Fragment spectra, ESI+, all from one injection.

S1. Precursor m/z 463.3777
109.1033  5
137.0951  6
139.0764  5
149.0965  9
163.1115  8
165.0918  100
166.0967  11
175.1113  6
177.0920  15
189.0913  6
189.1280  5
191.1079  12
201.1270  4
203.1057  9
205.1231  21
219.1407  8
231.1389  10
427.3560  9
C29H51O4+; most likely C29H50O4 as [M+H]+. No structure assigned. Likely class: Prenol lipids. Estimated probability 0.96. RT = 352 s.
Possible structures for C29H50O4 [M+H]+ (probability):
  Cc1c(C)c2c(c(C)c1O)CCC(C)(CCCC(C)CCCC(C)(O)CCCC(C)(C)O)O2 (0.22)
  Cc1c(C)c2c(c(C)c1O)CCC(C)(CCCC(C)CC(O)CC(C)CCCC(C)(C)O)O2 (0.05)
  CC1=C(C)C(=O)C(CCC(C)(O)CCCC(C)CCCC(C)CCCC(C)CO)=C(C)C1=O (0.04)
  something else (0.69)
Fragment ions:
  137.0951 C9H13O+
  139.0764 C8H11O2+
  149.0965 C10H13O+
  163.1115 C11H15O+
  165.0918 C10H13O2+
  175.1113 C12H15O+
  177.0920 C11H13O2+
  189.0913 C12H13O2+
  189.1280 C13H17O+
  191.1079 C12H15O2+
  201.1270 C14H17O+
  203.1057 C13H15O2+
  205.1231 C13H17O2+
  219.1407 C14H19O2+
  231.1389 C15H19O2+
  427.3560 C29H47O2+ (loss of 2 H2O)

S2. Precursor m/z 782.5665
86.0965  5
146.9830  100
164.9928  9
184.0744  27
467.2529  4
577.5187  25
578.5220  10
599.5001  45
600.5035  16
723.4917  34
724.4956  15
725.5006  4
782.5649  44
C42H82NNaO8P+; most likely C42H82NO8P as [M+Na]+. No structure assigned. Estimated probability 0.96. RT = 396 s.
Fragment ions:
  86.0965 C5H12N+
  146.9830 C2H5NaO4P+
  164.9928 C2H7NaO5P+
  467.2529 C23H41NaO6P+
  723.4917 C39H73NaO8P+ (loss of C3H9N)
  782.5649 C42H82NNaO8P+ precursor

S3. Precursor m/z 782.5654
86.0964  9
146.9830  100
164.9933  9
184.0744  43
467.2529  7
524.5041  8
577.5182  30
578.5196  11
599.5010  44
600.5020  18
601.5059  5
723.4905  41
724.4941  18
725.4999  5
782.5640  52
C42H82NNaO8P+; most likely C42H82NO8P as [M+Na]+. No structure assigned. Likely class: Glycerophospholipids. Estimated probability 0.96. RT = 342 s.
Fragment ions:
  86.0964 C5H12N+
  146.9830 C2H5NaO4P+
  164.9933 C2H7NaO5P+
  467.2529 C23H41NaO6P+
  524.5041 C33H66NO3+
  723.4905 C39H73NaO8P+ (loss of C3H9N)
  782.5640 C42H82NNaO8P+ precursor

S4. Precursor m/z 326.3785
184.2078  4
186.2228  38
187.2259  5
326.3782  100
Didecyl-dimethylammonium, CCCCCCCCCC[N+](C)(C)CCCCCCCCCC or a close isomer (C22H48N, [M]+). Likely class: Organonitrogen compounds. Estimated probability 0.95. RT = 324 s.
Possible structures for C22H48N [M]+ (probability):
  Didecyl-dimethylammonium, CCCCCCCCCC[N+](C)(C)CCCCCCCCCC (0.48)
  something else (0.52)
Fragment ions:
  184.2078 C12H26N+
  186.2228 C12H28N+
  326.3782 C22H48N+ precursor

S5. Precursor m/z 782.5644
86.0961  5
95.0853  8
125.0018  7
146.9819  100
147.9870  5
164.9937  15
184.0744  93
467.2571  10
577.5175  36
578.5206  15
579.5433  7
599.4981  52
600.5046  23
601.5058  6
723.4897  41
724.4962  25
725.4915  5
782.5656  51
Ion formula C42H82NNaO8P+; adduct and structure open. Estimated probability 1.00. RT = 427 s.
Fragment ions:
  86.0961 C5H12N+
  95.0853 C7H11+
  146.9819 C2H5NaO4P+
  467.2571 C23H41NaO6P+
  723.4897 C39H73NaO8P+ (loss of C3H9N)
  724.4962 C38H72NNaO8P+ (loss of C4H10)
  782.5656 C42H82NNaO8P+ precursor

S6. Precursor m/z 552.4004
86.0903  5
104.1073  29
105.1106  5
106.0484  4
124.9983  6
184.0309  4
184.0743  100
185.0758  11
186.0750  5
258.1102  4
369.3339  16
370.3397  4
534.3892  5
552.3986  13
Fragments are those of a lysophosphatidylcholine. Mass fits LPC 20:0, C28H58NO7P, as [M+H]+. RT = 297 s.
Fragment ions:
  104.1073 C5H14NO+
  184.0743 C5H15NO4P+
  186.0750 C8H12NO4+
  258.1102 C8H21NO6P+
  534.3892 C28H57NO6P+ (loss of H2O)
  552.3986 C28H59NO7P+ precursor

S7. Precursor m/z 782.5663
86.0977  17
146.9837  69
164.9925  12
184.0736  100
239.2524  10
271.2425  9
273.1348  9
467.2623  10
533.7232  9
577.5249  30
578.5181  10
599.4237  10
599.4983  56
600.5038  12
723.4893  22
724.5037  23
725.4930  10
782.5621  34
Ion formula C42H82NNaO8P+; adduct and structure open. Likely class: Glycerophospholipids. Estimated probability 1.00. RT = 459 s.
Fragment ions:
  86.0977 C5H12N+
  164.9925 C2H7NaO5P+
  577.5249 C37H69O4+
  723.4893 C39H73NaO8P+ (loss of C3H9N)
  782.5621 C42H82NNaO8P+ precursor

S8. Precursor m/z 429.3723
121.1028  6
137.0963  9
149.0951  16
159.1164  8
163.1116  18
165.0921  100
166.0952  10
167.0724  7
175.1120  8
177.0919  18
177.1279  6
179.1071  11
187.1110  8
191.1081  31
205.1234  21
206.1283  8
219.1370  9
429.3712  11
Ion formula C29H49O2+; adduct and structure open. Likely class: Prenol lipids. Estimated probability 0.99. RT = 459 s.
Possible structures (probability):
  Cc1c(C)c2c(c(C)c1O)C=CC(C)(CCCC(C)CCCC(C)CCCC(C)C)O2 as [M+H]+ (0.12)
  Tocopherylquinone, CC1=C(C)C(=O)C(CCC(C)(O)CCCC(C)CCCC(C)CCCC(C)C)=C(C)C1=O as [M+H-H2O]+ (0.09)
  Cc1c(C)c2c(c(C)c1O)CCC(C)(CCCC(C)CCCC(C)CCCC(C)(C)O)O2 as [M+H-H2O]+ (0.04)
  13-hydroxy-alpha-tocopherol, Cc1c(C)c2c(c(C)c1O)CCC(C)(CCCC(C)CCCC(C)CCCC(C)CO)O2 as [M+H-H2O]+ (0.03)
  something else (0.72)
Fragment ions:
  121.1028 C9H13+
  137.0963 C9H13O+
  149.0951 C10H13O+
  159.1164 C12H15+
  163.1116 C11H15O+
  165.0921 C10H13O2+
  175.1120 C12H15O+
  177.0919 C11H13O2+
  177.1279 C12H17O+
  179.1071 C11H15O2+
  187.1110 C13H15O+
  191.1081 C12H15O2+
  205.1234 C13H17O2+
  219.1370 C14H19O2+
  429.3712 C29H49O2+ precursor

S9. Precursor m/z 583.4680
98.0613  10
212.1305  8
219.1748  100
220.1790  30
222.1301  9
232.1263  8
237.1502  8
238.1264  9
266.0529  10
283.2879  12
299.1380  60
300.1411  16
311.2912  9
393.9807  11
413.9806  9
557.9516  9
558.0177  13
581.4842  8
No annotation. RT = 411 s

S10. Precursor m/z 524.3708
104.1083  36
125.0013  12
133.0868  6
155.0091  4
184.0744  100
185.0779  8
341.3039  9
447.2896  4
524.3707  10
LPC 18:0, C26H54NO7P, [M+H]+; lysophosphatidylcholine by its class-specific fragments. The spectrum gives chain length, not branching or attachment site. RT = 297 s.
Fragment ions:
  104.1083 C5H14NO+
  125.0013 C2H6O4P+
  184.0744 C5H15NO4P+
  341.3039 C21H41O3+
  447.2896 C23H44O6P+ (loss of C3H11NO)
  524.3707 C26H55NO7P+ precursor

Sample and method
Organism or sample type: Mus musculus
Instrument: impact
Genotype: ApoE knockout
Material: feces
Project: ApoE-Knockout Mice Hypoxia Antibiotics
